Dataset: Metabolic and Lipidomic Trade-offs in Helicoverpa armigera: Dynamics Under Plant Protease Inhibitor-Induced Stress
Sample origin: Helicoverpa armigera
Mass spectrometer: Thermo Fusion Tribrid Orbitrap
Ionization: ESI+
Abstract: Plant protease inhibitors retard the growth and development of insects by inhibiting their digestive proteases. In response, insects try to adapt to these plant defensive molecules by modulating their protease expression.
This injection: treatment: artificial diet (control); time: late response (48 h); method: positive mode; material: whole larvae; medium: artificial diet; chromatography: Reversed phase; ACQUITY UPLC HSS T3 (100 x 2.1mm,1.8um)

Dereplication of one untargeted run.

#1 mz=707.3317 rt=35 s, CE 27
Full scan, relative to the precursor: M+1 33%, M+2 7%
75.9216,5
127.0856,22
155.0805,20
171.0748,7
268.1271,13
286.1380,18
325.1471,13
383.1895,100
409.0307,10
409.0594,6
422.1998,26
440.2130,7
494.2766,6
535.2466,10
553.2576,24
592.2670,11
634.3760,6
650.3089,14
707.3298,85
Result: Formula C32H44F2N8O8 ([M+H]+), rings plus double bonds: 14. No structure assigned.
Peak formulas, by exact mass: 127.0856 C6H11N2O+; 155.0805 C7H11N2O2+; 171.0748 C7H11N2O3+; 268.1271 C12H18N3O4+; 409.0307 C14H7F2N6O7+; 650.3089 C30H42F2N7O7+ (C2H3NO lost); 707.3298 precursor

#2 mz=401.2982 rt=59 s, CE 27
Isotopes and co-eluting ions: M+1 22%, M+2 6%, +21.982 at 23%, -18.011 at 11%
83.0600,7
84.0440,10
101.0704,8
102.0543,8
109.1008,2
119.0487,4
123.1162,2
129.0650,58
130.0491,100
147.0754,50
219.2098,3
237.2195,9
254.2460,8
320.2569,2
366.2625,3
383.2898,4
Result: Ion C21H41N2O5+, likely [M+H]+ of C21H40N2O5; structure open. Class: Carboxylic acids and derivatives. (p = 1.00).
Candidates for C21H40N2O5 [M+H]+, with the chance of each: CCCCCCCCC(O)CCCCCCC(=O)NC(CCC(N)=O)C(=O)O (in silico) 0.09; 3-hydroxyhexadecanoyl glutamine, CCCCCCCCCCCCCC(O)CC(=O)NC(CCC(N)=O)C(=O)O (in silico) 0.07; NC(=O)CCC(NC(=O)CCCCCCCCCCCCCCCO)C(=O)O (in silico) 0.05; something else 0.79
Peak formulas, by exact mass: 83.0600 C4H7N2+; 84.0440 C4H6NO+; 101.0704 C4H9N2O+; 102.0543 C4H8NO2+; 119.0487 C8H7O+; 129.0650 C5H9N2O2+; 130.0491 C5H8NO3+; 147.0754 C5H11N2O3+; 237.2195 C16H29O+; 254.2460 C16H32NO+; 383.2898 C21H39N2O4+ (H2O lost)

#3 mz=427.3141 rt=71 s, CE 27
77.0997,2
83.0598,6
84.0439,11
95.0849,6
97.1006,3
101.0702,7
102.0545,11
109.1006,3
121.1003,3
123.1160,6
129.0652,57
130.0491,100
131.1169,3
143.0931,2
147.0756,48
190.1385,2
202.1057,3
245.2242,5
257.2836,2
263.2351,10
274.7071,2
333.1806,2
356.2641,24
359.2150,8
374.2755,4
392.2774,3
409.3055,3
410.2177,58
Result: Ion C23H43N2O5+, likely [M+H]+ of C23H42N2O5; structure open. Class: Carboxylic acids and derivatives. (p = 0.91).
Peak formulas, by exact mass: 83.0598 C4H7N2+; 84.0439 C4H6NO+; 95.0849 C7H11+; 101.0702 C4H9N2O+; 102.0545 C4H8NO2+; 123.1160 C9H15+; 129.0652 C5H9N2O2+; 130.0491 C5H8NO3+; 147.0756 C5H11N2O3+; 245.2242 C18H29+; 263.2351 C18H31O+
